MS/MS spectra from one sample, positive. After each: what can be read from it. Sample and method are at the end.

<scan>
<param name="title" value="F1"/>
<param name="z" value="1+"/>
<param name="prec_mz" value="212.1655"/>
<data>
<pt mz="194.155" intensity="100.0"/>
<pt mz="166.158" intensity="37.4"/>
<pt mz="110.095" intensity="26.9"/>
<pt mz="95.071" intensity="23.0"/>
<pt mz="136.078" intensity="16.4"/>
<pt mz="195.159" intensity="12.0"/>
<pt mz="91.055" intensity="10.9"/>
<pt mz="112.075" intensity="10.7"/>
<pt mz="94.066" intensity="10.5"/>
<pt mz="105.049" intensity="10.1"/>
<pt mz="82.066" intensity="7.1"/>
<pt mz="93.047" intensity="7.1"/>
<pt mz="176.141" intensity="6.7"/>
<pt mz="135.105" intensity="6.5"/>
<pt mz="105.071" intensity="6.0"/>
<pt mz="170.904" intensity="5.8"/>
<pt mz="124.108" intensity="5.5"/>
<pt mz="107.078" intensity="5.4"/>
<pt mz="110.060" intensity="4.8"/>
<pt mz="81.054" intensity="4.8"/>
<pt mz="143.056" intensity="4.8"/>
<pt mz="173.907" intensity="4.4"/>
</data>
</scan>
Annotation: The ion is C12H22NO2+. Elutes at 3.1 min.

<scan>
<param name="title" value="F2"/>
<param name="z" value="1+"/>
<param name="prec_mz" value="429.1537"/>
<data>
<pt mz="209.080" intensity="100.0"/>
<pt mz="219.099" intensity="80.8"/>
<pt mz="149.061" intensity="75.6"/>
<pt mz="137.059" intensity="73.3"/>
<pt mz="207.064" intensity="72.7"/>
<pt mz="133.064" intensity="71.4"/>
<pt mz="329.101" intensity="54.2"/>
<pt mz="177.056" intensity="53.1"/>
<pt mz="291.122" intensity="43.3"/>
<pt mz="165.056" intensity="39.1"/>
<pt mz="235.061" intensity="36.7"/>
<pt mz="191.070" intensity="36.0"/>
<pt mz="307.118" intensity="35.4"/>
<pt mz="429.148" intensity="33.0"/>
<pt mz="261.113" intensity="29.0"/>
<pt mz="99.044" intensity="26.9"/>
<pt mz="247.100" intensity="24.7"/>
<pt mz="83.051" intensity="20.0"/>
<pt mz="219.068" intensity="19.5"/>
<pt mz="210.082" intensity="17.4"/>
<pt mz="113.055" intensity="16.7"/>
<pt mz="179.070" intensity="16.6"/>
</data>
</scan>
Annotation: Likely formula C21H26O8 ([M+Na]+, ion C21H26NaO8+). Likely class: Benzodioxoles. Elutes at 3.8 min.
Structure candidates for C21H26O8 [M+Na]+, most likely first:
CC=C(C)C(=O)OC(c1cc(OC)c2c(c1)OCO2)C(C)OC(=O)C1(C)OC1C: 0.18
COc1cc(C(OC(=O)C=C(C)C)C(C)OC(=O)C2(C)OC2C)cc2c1OCO2: 0.14
none of these: 0.68

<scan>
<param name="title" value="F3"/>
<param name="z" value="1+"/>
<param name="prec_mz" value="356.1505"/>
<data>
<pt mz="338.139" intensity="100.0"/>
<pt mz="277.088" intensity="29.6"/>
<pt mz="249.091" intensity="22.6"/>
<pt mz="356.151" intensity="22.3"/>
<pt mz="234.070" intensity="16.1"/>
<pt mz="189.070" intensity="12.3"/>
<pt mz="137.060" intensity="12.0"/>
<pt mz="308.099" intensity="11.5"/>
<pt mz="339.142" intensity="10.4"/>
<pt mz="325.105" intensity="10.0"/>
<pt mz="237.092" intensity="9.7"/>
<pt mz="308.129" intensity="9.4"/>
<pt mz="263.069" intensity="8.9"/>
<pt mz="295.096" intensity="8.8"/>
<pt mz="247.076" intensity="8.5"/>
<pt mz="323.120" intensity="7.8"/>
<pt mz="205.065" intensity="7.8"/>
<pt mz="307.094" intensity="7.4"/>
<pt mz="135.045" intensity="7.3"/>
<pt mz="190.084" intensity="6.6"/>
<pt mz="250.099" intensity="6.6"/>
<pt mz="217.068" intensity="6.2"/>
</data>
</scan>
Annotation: Likely formula C20H21NO5 ([M+H]+, ion C20H22NO5+). Elutes at 2.1 min.
Structure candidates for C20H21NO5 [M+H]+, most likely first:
COc1cc2c(cc1O)C1(Cc3ccc4c(c3C1O)OCO4)N(C)CC2: 0.31
COc1cc2c(cc1O)C1(O)Cc3ccc4c(c3C1N(C)CC2)OCO4 (in silico): 0.04
none of these: 0.65

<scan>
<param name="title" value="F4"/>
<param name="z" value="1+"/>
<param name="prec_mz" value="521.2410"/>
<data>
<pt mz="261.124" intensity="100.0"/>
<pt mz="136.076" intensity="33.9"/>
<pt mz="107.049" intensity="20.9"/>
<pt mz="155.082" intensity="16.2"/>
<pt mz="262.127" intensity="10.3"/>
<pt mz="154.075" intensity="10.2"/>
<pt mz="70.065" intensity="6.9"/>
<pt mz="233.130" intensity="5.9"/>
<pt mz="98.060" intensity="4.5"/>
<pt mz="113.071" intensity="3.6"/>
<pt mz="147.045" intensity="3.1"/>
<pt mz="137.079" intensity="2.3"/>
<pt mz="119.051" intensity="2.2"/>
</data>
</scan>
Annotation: The ion is C28H33N4O6+. Likely class: Carboxylic acids and derivatives. Elutes at 2.0 min.

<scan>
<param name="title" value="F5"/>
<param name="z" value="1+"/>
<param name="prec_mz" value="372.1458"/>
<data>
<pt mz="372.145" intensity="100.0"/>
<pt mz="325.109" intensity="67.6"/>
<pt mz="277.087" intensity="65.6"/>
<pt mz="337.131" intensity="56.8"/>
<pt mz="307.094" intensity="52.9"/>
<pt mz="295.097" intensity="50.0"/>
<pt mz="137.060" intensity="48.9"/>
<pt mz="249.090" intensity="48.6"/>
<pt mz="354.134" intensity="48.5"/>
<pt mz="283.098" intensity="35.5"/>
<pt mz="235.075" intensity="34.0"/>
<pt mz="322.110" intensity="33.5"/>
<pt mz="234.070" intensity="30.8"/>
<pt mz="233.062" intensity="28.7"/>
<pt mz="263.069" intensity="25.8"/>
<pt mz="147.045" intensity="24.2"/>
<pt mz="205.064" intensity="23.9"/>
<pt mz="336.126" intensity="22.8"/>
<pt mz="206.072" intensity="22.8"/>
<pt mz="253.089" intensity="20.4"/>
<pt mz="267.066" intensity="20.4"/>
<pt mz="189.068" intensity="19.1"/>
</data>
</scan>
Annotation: Likely formula C20H21NO6 ([M+H]+, ion C20H22NO6+). Likely class: Tetrahydroisoquinolines. Elutes at 2.1 min.
Structure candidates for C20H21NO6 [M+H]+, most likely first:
Fumaritine N-oxide, COc1cc2c(cc1O)C1(Cc3ccc4c(c3C1O)OCO4)[N+](C)([O-])CC2: 0.30
none of these: 0.70

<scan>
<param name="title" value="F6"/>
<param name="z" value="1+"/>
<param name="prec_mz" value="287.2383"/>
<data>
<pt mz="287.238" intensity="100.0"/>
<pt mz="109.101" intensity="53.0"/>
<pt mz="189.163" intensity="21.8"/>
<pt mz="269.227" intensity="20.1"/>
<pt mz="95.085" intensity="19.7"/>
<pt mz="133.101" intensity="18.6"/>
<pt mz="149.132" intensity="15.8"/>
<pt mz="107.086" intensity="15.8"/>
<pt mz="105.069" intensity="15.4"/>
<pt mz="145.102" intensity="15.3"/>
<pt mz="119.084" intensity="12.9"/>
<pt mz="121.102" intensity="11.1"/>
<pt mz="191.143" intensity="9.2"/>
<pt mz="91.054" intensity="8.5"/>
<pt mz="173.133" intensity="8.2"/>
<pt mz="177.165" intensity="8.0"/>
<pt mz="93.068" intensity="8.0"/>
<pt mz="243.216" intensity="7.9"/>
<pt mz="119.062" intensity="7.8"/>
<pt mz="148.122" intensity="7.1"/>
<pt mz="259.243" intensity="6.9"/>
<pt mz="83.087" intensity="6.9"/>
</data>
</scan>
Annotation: The ion is C20H31O+. Elutes at 4.6 min.

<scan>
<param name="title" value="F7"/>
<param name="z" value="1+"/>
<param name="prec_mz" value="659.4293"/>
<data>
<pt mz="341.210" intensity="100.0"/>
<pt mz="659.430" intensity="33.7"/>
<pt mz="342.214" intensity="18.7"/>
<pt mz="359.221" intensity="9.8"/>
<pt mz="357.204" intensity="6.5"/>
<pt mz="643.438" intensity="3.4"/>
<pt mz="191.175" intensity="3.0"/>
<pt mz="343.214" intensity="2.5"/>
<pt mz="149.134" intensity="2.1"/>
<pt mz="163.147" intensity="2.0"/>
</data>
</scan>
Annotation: The ion is C40H60NaO6+. Elutes at 4.9 min.

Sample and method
Acquired on: Maxis II HD Bruker q-TOF
Study design: A library of pure natural product standards isolated from various species was analyzed by untargeted LC-MS/MS in positive ion mode to build spectral libraries. of 96-well plates were pooled by column, and blank runs are included.
Run type: standard
Study: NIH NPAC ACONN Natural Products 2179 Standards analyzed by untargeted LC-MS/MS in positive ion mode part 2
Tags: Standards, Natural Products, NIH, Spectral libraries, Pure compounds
